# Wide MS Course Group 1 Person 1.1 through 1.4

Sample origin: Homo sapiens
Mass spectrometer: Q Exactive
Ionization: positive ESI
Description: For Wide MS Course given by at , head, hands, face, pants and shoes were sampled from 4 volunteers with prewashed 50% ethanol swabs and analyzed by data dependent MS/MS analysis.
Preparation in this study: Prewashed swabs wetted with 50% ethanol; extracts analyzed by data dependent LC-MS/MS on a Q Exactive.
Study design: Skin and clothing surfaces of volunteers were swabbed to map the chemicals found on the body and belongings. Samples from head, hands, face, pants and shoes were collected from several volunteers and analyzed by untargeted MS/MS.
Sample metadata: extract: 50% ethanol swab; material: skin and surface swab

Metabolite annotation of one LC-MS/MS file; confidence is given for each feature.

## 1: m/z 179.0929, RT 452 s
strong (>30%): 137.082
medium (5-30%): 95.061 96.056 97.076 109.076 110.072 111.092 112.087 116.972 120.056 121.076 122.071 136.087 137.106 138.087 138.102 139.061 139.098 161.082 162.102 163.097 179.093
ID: Ion formula C8H11N4O+; adduct and structure open.
Peaks:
- 95.061 C5H7N2+ (loss of C3H4N2O)
- 96.056 C4H6N3+ (loss of C4H5NO)
- 97.076 C5H9N2+ (loss of C3H2N2O)
- 109.076 C6H9N2+ (loss of C2H2N2O)
- 110.072 C5H8N3+ (loss of C3H3NO)
- 111.092 C6H11N2+ (loss of C2N2O)
- 112.087 C5H10N3+ (loss of C3HNO)
- 120.056 C6H6N3+ (loss of C2H5NO)
- 121.076 C7H9N2+ (loss of CH2N2O)
- 122.071 C6H8N3+ (loss of C2H3NO)
- 136.087 C7H10N3+ (loss of HNCO)
- 137.082 C6H9N4+ (loss of C2H2O)
- 139.061 C5H7N4O+ (loss of C3H4)
- 161.082 C8H9N4+ (loss of H2O)
- 179.093 C8H11N4O+ (precursor)

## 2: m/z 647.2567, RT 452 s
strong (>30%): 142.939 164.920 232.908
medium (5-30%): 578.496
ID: No annotation.

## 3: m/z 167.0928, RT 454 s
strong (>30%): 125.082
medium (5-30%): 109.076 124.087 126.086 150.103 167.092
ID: Ion C7H11N4O+, likely [M+H]+ of C7H10N4O; structure open. Likely class: Organonitrogen compounds.
Peaks:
- 109.076 C6H9N2+ (loss of CH2N2O)
- 124.087 C6H10N3+ (loss of HNCO)
- 125.082 C5H9N4+ (loss of C2H2O)
- 167.092 C7H11N4O+ (precursor)
Structure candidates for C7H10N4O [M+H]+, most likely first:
- CC(=O)Nc1nc(C)nc(C)n1 (in silico), p=0.06
- CC(=O)Nc1nnc(C)c(C)n1 (in silico), p=0.05
- N-[6-(methylamino)pyrimidin-4-yl]acetamide, CNc1cc(NC(C)=O)ncn1, p=0.04
- not listed, p=0.85

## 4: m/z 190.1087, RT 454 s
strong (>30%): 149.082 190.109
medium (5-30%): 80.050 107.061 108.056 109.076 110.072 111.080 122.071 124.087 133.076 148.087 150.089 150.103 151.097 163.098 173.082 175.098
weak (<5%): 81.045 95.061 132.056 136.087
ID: Ion formula C9H12N5+; adduct and structure open.
Peaks:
- 80.050 C5H6N+
- 81.045 C4H5N2+
- 95.061 C5H7N2+ (loss of C4H5N3)
- 107.061 C6H7N2+ (loss of C3H5N3)
- 108.056 C5H6N3+ (loss of C4H6N2)
- 109.076 C6H9N2+ (loss of C3H3N3)
- 110.072 C5H8N3+ (loss of C4H4N2)
- 122.071 C6H8N3+ (loss of C3H4N2)
- 124.087 C6H10N3+ (loss of C3H2N2)
- 132.056 C7H6N3+ (loss of C2H6N2)
- 133.076 C8H9N2+ (loss of CH3N3)
- 136.087 C7H10N3+ (loss of C2H2N2)
- 148.087 C8H10N3+ (loss of CH2N2)
- 149.082 C7H9N4+ (loss of C2H3N)
- 150.103 C8H12N3+ (loss of CN2)
- 151.097 C7H11N4+ (loss of C2HN)
- 163.098 C8H11N4+ (loss of HCN)
- 173.082 C9H9N4+ (loss of NH3)
- 190.109 C9H12N5+ (precursor)

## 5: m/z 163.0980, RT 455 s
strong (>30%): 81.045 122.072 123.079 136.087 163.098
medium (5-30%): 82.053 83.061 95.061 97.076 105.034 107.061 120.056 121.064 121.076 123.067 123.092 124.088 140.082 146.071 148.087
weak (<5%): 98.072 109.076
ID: Ion formula C8H11N4+; adduct and structure open.
Peaks:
- 81.045 C4H5N2+ (loss of C4H6N2)
- 83.061 C4H7N2+ (loss of C4H4N2)
- 95.061 C5H7N2+ (loss of C3H4N2)
- 97.076 C5H9N2+ (loss of C3H2N2)
- 98.072 C4H8N3+ (loss of C4H3N)
- 107.061 C6H7N2+ (loss of C2H4N2)
- 109.076 C6H9N2+ (loss of C2H2N2)
- 120.056 C6H6N3+ (loss of C2H5N)
- 121.076 C7H9N2+ (loss of CH2N2)
- 122.072 C6H8N3+ (loss of C2H3N)
- 123.067 C5H7N4+ (loss of C3H4)
- 123.079 C6H9N3+•
- 123.092 C7H11N2+ (loss of CN2)
- 124.088 C6H10N3+ (loss of C2HN)
- 136.087 C7H10N3+ (loss of HCN)
- 146.071 C8H8N3+ (loss of NH3)
- 163.098 C8H11N4+ (precursor)

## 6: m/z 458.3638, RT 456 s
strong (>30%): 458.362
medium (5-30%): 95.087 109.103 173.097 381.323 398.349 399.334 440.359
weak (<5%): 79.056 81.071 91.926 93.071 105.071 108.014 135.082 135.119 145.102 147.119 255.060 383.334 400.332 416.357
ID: Not annotated.

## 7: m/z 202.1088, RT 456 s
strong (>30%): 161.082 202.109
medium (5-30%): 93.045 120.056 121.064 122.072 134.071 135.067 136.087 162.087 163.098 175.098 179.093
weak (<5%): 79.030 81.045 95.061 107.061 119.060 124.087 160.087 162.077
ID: Ion formula C10H12N5+; adduct and structure open.
Peaks:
- 79.030 C4H3N2+
- 93.045 C5H5N2+
- 95.061 C5H7N2+
- 120.056 C6H6N3+ (loss of C4H6N2)
- 122.072 C6H8N3+ (loss of C4H4N2)
- 134.071 C7H8N3+ (loss of C3H4N2)
- 135.067 C6H7N4+ (loss of C4H5N)
- 136.087 C7H10N3+ (loss of C3H2N2)
- 161.082 C8H9N4+ (loss of C2H3N)
- 163.098 C8H11N4+ (loss of C2HN)
- 175.098 C9H11N4+ (loss of HCN)
- 202.109 C10H12N5+ (precursor)

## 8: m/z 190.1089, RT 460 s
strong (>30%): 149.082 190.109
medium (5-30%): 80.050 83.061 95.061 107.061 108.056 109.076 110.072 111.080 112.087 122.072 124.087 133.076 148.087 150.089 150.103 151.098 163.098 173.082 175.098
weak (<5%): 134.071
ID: Ion formula C9H12N5+; adduct and structure open.
Peaks:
- 80.050 C5H6N+
- 83.061 C4H7N2+
- 95.061 C5H7N2+ (loss of C4H5N3)
- 107.061 C6H7N2+ (loss of C3H5N3)
- 108.056 C5H6N3+ (loss of C4H6N2)
- 109.076 C6H9N2+ (loss of C3H3N3)
- 110.072 C5H8N3+ (loss of C4H4N2)
- 112.087 C5H10N3+ (loss of C4H2N2)
- 122.072 C6H8N3+ (loss of C3H4N2)
- 124.087 C6H10N3+ (loss of C3H2N2)
- 133.076 C8H9N2+ (loss of CH3N3)
- 134.071 C7H8N3+ (loss of C2H4N2)
- 148.087 C8H10N3+ (loss of CH2N2)
- 149.082 C7H9N4+ (loss of C2H3N)
- 150.103 C8H12N3+ (loss of CN2)
- 151.098 C7H11N4+ (loss of C2HN)
- 163.098 C8H11N4+ (loss of HCN)
- 173.082 C9H9N4+ (loss of NH3)
- 190.109 C9H12N5+ (precursor)

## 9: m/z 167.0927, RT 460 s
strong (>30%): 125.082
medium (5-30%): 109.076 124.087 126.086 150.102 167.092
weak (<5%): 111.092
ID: Ion C7H11N4O+, likely [M+H]+ of C7H10N4O; structure open. Likely class: Organonitrogen compounds.
Peaks:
- 109.076 C6H9N2+ (loss of CH2N2O)
- 124.087 C6H10N3+ (loss of HNCO)
- 125.082 C5H9N4+ (loss of C2H2O)
- 167.092 C7H11N4O+ (precursor)
Structure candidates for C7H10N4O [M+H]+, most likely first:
- CC(=O)Nc1nc(C)nc(C)n1 (in silico), p=0.06
- CC(=O)Nc1nnc(C)c(C)n1 (in silico), p=0.05
- N-[6-(methylamino)pyrimidin-4-yl]acetamide, CNc1cc(NC(C)=O)ncn1, p=0.04
- not listed, p=0.85

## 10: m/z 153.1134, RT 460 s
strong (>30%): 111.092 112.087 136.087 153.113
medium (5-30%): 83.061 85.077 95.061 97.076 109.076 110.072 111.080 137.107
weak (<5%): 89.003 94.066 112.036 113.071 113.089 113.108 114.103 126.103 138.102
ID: Ion formula C7H13N4+; adduct and structure open.
Peaks:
- 83.061 C4H7N2+ (loss of C3H6N2)
- 85.077 C4H9N2+ (loss of C3H4N2)
- 95.061 C5H7N2+ (loss of C2H6N2)
- 97.076 C5H9N2+ (loss of C2H4N2)
- 109.076 C6H9N2+ (loss of CH4N2)
- 110.072 C5H8N3+ (loss of C2H5N)
- 111.092 C6H11N2+ (loss of CH2N2)
- 112.087 C5H10N3+ (loss of C2H3N)
- 113.108 C6H13N2+ (loss of CN2)
- 114.103 C5H12N3+ (loss of C2HN)
- 136.087 C7H10N3+ (loss of NH3)
- 153.113 C7H13N4+ (precursor)

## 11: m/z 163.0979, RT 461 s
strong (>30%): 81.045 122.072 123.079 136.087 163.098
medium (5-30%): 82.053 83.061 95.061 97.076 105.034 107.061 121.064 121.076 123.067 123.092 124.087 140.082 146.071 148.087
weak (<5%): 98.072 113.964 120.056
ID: Ion formula C8H11N4+; adduct and structure open.
Peaks:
- 81.045 C4H5N2+ (loss of C4H6N2)
- 83.061 C4H7N2+ (loss of C4H4N2)
- 95.061 C5H7N2+ (loss of C3H4N2)
- 97.076 C5H9N2+ (loss of C3H2N2)
- 98.072 C4H8N3+ (loss of C4H3N)
- 107.061 C6H7N2+ (loss of C2H4N2)
- 120.056 C6H6N3+ (loss of C2H5N)
- 121.076 C7H9N2+ (loss of CH2N2)
- 122.072 C6H8N3+ (loss of C2H3N)
- 123.067 C5H7N4+ (loss of C3H4)
- 123.079 C6H9N3+•
- 123.092 C7H11N2+ (loss of CN2)
- 124.087 C6H10N3+ (loss of C2HN)
- 136.087 C7H10N3+ (loss of HCN)
- 146.071 C8H8N3+ (loss of NH3)
- 163.098 C8H11N4+ (precursor)

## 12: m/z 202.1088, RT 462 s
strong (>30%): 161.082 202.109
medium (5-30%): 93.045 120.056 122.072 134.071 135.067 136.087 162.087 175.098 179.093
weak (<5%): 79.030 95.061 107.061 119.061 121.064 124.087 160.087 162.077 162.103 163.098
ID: Ion formula C10H12N5+; adduct and structure open.
Peaks:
- 79.030 C4H3N2+
- 93.045 C5H5N2+
- 95.061 C5H7N2+
- 120.056 C6H6N3+ (loss of C4H6N2)
- 122.072 C6H8N3+ (loss of C4H4N2)
- 134.071 C7H8N3+ (loss of C3H4N2)
- 135.067 C6H7N4+ (loss of C4H5N)
- 136.087 C7H10N3+ (loss of C3H2N2)
- 161.082 C8H9N4+ (loss of C2H3N)
- 163.098 C8H11N4+ (loss of C2HN)
- 175.098 C9H11N4+ (loss of HCN)
- 202.109 C10H12N5+ (precursor)

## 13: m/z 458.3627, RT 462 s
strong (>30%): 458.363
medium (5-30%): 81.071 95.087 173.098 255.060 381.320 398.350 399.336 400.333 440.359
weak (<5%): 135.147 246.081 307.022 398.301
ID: Unknown.

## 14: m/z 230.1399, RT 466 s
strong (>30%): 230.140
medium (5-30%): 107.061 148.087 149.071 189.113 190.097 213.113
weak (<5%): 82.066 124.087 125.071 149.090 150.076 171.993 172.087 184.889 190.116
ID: Ion formula C12H16N5+; adduct and structure open.
Peaks:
- 107.061 C6H7N2+
- 124.087 C6H10N3+
- 148.087 C8H10N3+ (loss of C4H6N2)
- 172.087 C10H10N3+ (loss of C2H6N2)
- 189.113 C10H13N4+ (loss of C2H3N)
- 213.113 C12H13N4+ (loss of NH3)
- 230.140 C12H16N5+ (precursor)

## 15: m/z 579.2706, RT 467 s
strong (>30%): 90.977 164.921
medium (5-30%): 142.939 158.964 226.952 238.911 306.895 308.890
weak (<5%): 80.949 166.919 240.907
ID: Not annotated.

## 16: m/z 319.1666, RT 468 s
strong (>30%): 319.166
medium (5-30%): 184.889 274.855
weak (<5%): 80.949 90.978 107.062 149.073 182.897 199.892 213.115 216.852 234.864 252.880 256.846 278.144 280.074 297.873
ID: Not annotated.

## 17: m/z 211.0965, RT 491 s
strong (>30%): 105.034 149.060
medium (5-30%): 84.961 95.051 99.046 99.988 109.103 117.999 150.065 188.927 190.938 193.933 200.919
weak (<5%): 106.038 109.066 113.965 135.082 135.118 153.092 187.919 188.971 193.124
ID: Ion C11H15O4+, likely [M+H]+ of C11H14O4; structure open. Likely class: Benzene and substituted derivatives.
Peaks:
- 105.034 C7H5O+
- 149.060 C9H9O2+ (loss of C2H6O2)
Structure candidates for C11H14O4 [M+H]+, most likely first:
- 2-(2-Hydroxyethoxy)ethyl benzoate, O=C(OCCOCCO)c1ccccc1, p=0.56
- not listed, p=0.44

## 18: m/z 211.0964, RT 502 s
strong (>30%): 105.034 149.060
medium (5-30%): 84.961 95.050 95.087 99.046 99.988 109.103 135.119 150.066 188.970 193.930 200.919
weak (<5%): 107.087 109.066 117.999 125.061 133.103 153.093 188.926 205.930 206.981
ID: Ion C11H15O4+, likely [M+H]+ of C11H14O4; structure open. Likely class: Benzene and substituted derivatives.
Peaks:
- 95.087 C7H11+
- 105.034 C7H5O+
- 109.066 C7H9O+
- 149.060 C9H9O2+ (loss of C2H6O2)
Structure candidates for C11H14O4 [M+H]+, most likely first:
- 2-(2-Hydroxyethoxy)ethyl benzoate, O=C(OCCOCCO)c1ccccc1, p=0.56
- not listed, p=0.44

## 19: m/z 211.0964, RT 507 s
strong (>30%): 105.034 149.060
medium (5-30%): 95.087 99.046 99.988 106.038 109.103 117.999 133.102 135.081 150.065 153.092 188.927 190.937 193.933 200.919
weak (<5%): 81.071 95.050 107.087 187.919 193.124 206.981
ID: Ion C11H15O4+, likely [M+H]+ of C11H14O4; structure open. Likely class: Benzene and substituted derivatives.
Peaks:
- 95.050 C6H7O+
- 105.034 C7H5O+
- 133.102 C10H13+ (loss of CH2O4)
- 135.081 C9H11O+ (loss of C2H4O3)
- 149.060 C9H9O2+ (loss of C2H6O2)
- 153.092 C9H13O2+ (loss of C2H2O2)
Structure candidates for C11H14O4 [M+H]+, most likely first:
- 2-(2-Hydroxyethoxy)ethyl benzoate, O=C(OCCOCCO)c1ccccc1, p=0.56
- not listed, p=0.44

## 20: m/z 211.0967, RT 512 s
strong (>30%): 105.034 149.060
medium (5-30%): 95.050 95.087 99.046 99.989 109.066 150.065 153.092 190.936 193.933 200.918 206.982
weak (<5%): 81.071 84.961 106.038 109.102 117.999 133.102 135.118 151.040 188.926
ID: Ion C11H15O4+, likely [M+H]+ of C11H14O4; structure open. Likely class: Benzene and substituted derivatives.
Peaks:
- 105.034 C7H5O+
- 109.066 C7H9O+
- 149.060 C9H9O2+ (loss of C2H6O2)
- 153.092 C9H13O2+ (loss of C2H2O2)
Structure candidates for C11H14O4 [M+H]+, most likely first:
- 2-(2-Hydroxyethoxy)ethyl benzoate, O=C(OCCOCCO)c1ccccc1, p=0.56
- not listed, p=0.44

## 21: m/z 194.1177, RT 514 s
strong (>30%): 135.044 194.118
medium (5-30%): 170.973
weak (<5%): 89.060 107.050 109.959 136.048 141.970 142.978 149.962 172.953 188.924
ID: Ion formula C11H16NO2+; adduct and structure open.
Peaks:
- 107.050 C7H7O+ (loss of C4H9NO)
- 135.044 C8H7O2+ (loss of C3H9N)
- 194.118 C11H16NO2+ (precursor)

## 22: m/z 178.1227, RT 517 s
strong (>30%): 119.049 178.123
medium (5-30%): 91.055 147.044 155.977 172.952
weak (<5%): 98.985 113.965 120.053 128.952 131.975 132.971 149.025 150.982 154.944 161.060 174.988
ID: Ion formula C11H16NO+; adduct and structure open.
Peaks:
- 91.055 C7H7+ (loss of C4H9NO)
- 119.049 C8H7O+ (loss of C3H9N)
- 178.123 C11H16NO+ (precursor)

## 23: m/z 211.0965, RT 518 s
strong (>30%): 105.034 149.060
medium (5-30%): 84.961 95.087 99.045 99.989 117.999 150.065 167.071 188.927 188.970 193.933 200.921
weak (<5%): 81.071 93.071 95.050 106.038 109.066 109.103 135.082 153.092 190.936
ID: Ion C11H15O4+, likely [M+H]+ of C11H14O4; structure open. Likely class: Benzene and substituted derivatives.
Peaks:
- 95.050 C6H7O+
- 105.034 C7H5O+
- 149.060 C9H9O2+ (loss of C2H6O2)
- 167.071 C9H11O3+ (loss of C2H4O)
Structure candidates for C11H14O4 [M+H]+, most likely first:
- 2-(2-Hydroxyethoxy)ethyl benzoate, O=C(OCCOCCO)c1ccccc1, p=0.56
- not listed, p=0.44

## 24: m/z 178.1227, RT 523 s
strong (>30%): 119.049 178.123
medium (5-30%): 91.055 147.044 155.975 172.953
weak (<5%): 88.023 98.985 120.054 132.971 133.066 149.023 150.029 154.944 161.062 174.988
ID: Ion formula C11H16NO+; adduct and structure open.
Peaks:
- 91.055 C7H7+ (loss of C4H9NO)
- 119.049 C8H7O+ (loss of C3H9N)
- 178.123 C11H16NO+ (precursor)

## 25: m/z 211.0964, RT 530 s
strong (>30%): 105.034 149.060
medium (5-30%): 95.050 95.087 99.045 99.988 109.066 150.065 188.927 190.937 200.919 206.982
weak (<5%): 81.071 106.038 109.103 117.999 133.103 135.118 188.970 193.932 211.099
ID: Ion C11H15O4+, likely [M+H]+ of C11H14O4; structure open. Likely class: Benzene and substituted derivatives.
Peaks:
- 99.045 C5H7O2+
- 105.034 C7H5O+
- 149.060 C9H9O2+ (loss of C2H6O2)
- 211.099 C11H15O4+ (precursor)
Structure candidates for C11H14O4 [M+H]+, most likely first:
- 2-(2-Hydroxyethoxy)ethyl benzoate, O=C(OCCOCCO)c1ccccc1, p=0.56
- not listed, p=0.44
